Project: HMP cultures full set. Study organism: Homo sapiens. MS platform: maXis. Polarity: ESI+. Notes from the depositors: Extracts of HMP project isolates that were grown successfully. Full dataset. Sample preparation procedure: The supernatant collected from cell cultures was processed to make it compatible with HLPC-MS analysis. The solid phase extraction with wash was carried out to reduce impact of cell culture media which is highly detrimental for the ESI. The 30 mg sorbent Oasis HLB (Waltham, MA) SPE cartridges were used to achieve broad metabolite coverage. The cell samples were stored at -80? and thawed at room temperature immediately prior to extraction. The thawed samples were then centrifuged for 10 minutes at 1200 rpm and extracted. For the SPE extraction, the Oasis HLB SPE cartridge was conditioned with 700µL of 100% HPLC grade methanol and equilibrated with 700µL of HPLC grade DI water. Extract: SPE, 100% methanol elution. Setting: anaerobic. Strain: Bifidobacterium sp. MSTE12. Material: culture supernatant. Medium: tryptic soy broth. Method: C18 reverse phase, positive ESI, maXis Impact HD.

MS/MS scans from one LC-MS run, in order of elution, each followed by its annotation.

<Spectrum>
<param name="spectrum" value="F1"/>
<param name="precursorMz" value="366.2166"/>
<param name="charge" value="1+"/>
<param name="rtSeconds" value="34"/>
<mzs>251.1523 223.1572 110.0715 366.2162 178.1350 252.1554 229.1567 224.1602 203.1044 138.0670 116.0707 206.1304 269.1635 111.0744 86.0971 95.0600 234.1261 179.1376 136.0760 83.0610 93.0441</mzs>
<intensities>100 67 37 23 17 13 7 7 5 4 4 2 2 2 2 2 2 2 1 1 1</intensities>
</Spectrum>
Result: Ion C17H28N5O4+, likely [M+H]+ of C17H27N5O4; structure open.
Assigned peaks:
- 366.2162 C17H28N5O4+ precursor
- 251.1523 C14H21NO3+•
- 223.1572 C13H21NO2+•
- 178.1350 C12H18O+•
- 110.0715 C5H8N3+

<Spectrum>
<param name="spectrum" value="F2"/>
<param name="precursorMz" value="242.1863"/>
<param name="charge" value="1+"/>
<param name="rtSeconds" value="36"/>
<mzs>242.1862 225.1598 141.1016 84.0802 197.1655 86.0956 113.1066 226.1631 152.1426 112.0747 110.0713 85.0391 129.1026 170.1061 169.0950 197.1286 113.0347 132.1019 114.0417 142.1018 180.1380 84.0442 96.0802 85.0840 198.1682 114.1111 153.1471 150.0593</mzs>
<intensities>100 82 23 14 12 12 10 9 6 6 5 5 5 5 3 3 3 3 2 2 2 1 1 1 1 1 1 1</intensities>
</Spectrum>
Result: Ion C12H24N3O2+, likely [M+H]+ of C12H23N3O2; structure open.
Ranked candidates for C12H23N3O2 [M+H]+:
- 3-(4-aminobutyl)-6-(2-methylpropyl)piperazine-2,5-dione, CC(C)CC1NC(=O)C(CCCCN)NC1=O, p=40%
- 3-(4-aminobutyl)-6-[(2S)-butan-2-yl]piperazine-2,5-dione, CCC(C)C1NC(=O)C(CCCCN)NC1=O (in silico), p=10%
- something else, p=50%
Assigned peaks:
- 242.1862 C12H24N3O2+ precursor
- 225.1598 C12H21N2O2+
- 197.1655 C11H21N2O+
- 152.1426 C10H18N+
- 141.1016 C7H13N2O+
- 129.1026 C6H13N2O+
- 113.1066 C6H13N2+
- 112.0747 C6H10NO+
- 110.0713 C5H8N3+
- 86.0956 C5H12N+
- 85.0391 C3H5N2O+
- 84.0802 C5H10N+

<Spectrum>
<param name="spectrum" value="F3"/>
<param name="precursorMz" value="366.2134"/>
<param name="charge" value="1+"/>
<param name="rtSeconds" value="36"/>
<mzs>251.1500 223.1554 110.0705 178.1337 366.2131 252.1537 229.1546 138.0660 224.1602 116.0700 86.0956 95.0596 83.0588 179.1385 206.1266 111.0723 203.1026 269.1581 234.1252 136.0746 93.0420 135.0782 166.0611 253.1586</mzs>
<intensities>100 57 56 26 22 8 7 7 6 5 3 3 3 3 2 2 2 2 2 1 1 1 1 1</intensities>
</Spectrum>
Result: Ion C17H28N5O4+, likely [M+H]+ of C17H27N5O4; structure open.
Ranked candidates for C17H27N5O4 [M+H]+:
- CC(C)CC(NC(=O)C(N)Cc1cnc[nH]1)C(=O)N1CCCC1C(=O)O, p=44%
- CCC(C)C(NC(=O)C(N)Cc1cnc[nH]1)C(=O)N1CCCC1C(=O)O, p=16%
- something else, p=40%
Assigned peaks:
- 366.2131 C17H28N5O4+ precursor
- 251.1500 C12H19N4O2+
- 229.1546 C11H21N2O3+
- 223.1554 C11H19N4O+
- 178.1337 C10H16N3+
- 138.0660 C6H8N3O+
- 116.0700 C5H10NO2+
- 110.0705 C5H8N3+

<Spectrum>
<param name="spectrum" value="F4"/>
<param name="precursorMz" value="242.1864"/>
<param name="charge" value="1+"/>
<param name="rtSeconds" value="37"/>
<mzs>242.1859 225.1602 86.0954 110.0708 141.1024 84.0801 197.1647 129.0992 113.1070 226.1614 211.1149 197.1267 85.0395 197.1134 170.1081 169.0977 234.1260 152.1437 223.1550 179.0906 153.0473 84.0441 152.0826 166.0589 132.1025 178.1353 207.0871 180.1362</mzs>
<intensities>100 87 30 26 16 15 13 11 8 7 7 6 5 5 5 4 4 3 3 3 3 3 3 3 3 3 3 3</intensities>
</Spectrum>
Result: Ion C12H24N3O2+, likely [M+H]+ of C12H23N3O2; structure open.
Ranked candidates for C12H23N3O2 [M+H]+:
- 3-(4-aminobutyl)-6-(2-methylpropyl)piperazine-2,5-dione, CC(C)CC1NC(=O)C(CCCCN)NC1=O, p=40%
- 3-(4-aminobutyl)-6-[(2S)-butan-2-yl]piperazine-2,5-dione, CCC(C)C1NC(=O)C(CCCCN)NC1=O (in silico), p=10%
- something else, p=50%
Assigned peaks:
- 242.1859 C12H24N3O2+ precursor
- 225.1602 C12H21N2O2+
- 197.1647 C11H21N2O+
- 197.1267 C10H17N2O2+
- 169.0977 C8H13N2O2+
- 141.1024 C7H13N2O+
- 113.1070 C6H13N2+
- 110.0708 C5H8N3+
- 86.0954 C5H12N+
- 85.0395 C3H5N2O+
- 84.0801 C5H10N+

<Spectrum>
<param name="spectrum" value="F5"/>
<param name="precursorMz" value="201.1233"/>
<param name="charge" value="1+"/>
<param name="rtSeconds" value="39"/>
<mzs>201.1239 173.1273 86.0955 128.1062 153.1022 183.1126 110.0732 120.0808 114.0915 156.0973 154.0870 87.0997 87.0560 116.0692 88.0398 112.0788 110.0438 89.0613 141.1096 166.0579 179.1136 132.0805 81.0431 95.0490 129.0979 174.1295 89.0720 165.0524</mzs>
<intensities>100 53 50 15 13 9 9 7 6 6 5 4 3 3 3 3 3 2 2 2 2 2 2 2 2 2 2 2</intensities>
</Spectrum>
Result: Ion C9H17N2O3+, likely [M+H]+ of C9H16N2O3; structure open.
Ranked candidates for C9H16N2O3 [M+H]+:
- CC(C)CC1N=C(O)C(CO)N=C1O, p=30%
- Cyclo-(Ile-Ser), CCC(C)C1NC(=O)C(CO)NC1=O, p=26%
- something else, p=44%
Assigned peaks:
- 201.1239 C9H17N2O3+ precursor
- 183.1126 C9H15N2O2+
- 173.1273 C8H17N2O2+
- 154.0870 C8H12NO2+
- 153.1022 C8H13N2O+
- 128.1062 C7H14NO+
- 120.0808 C8H10N+
- 116.0692 C5H10NO2+
- 114.0915 C6H12NO+
- 95.0490 C6H7O+
- 88.0398 C3H6NO2+
- 87.0560 C3H7N2O+
- 86.0955 C5H12N+

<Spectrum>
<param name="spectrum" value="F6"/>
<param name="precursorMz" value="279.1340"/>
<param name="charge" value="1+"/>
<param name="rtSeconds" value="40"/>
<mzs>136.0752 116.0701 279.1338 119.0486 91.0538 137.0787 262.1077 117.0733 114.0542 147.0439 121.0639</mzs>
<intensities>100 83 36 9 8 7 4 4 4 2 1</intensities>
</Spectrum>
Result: Neutral formula C14H18N2O4 ([M+H]+); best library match tyrosyl-proline, SMILES NC(Cc1ccc(O)cc1)C(=O)N1CCCC1C(=O)O.
Assigned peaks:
- 279.1338 C14H19N2O4+ precursor
- 262.1077 C14H16NO4+
- 147.0439 C9H7O2+
- 136.0752 C8H10NO+ tyrosine immonium
- 121.0639 C8H9O+
- 119.0486 C8H7O+
- 116.0701 C5H10NO2+ (*N1CCCC1C(=O)O)
- 114.0542 C5H8NO2+ (*N1CCCC1C(=O)O)
- 91.0538 C7H7+ benzyl/tropylium

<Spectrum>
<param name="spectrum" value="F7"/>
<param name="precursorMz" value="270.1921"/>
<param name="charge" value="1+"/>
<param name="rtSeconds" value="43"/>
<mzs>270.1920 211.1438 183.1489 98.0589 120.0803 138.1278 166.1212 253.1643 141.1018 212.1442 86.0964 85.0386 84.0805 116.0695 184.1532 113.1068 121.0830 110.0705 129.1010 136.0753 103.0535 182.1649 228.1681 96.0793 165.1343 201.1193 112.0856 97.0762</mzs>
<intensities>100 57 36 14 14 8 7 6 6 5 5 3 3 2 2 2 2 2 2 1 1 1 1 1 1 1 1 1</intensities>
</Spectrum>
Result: Ion C12H24N5O2+, likely [M+H]+ of C12H23N5O2; structure open. Class: Carboxylic acids and derivatives.
Ranked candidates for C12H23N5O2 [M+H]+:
- cyclo(L-Leu-Arg), CC(C)CC1NC(=O)C(CCCNC(=N)N)NC1=O, p=44%
- CCC(C)C1NC(=O)C(CCCNC(=N)N)NC1=O (in silico), p=7%
- something else, p=49%
Assigned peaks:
- 270.1920 C12H24N5O2+ precursor
- 253.1643 C12H21N4O2+
- 211.1438 C11H19N2O2+
- 183.1489 C10H19N2O+
- 166.1212 C10H16NO+
- 141.1018 C7H13N2O+
- 138.1278 C9H16N+
- 120.0803 C8H10N+
- 116.0695 C5H10NO2+
- 98.0589 C5H8NO+
- 86.0964 C5H12N+
- 85.0386 C3H5N2O+
- 84.0805 C5H10N+

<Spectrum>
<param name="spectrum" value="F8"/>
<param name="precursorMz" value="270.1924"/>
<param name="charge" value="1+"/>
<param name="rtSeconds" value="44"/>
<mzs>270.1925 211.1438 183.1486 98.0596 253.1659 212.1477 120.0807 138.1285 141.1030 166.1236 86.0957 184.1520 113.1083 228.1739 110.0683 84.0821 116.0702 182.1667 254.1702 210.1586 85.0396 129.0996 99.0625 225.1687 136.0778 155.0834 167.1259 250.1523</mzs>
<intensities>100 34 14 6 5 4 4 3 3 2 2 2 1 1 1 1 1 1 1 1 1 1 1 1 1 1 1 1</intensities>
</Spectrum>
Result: Ion C12H24N5O2+, likely [M+H]+ of C12H23N5O2; structure open. Class: Carboxylic acids and derivatives.
Ranked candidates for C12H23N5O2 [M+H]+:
- cyclo(L-Leu-Arg), CC(C)CC1NC(=O)C(CCCNC(=N)N)NC1=O, p=44%
- CCC(C)C1NC(=O)C(CCCNC(=N)N)NC1=O (in silico), p=7%
- something else, p=49%
Assigned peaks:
- 270.1925 C12H24N5O2+ precursor
- 253.1659 C12H21N4O2+
- 211.1438 C11H19N2O2+
- 183.1486 C10H19N2O+
- 141.1030 C7H13N2O+
- 138.1285 C9H16N+
- 120.0807 C8H10N+
- 98.0596 C5H8NO+
- 86.0957 C5H12N+
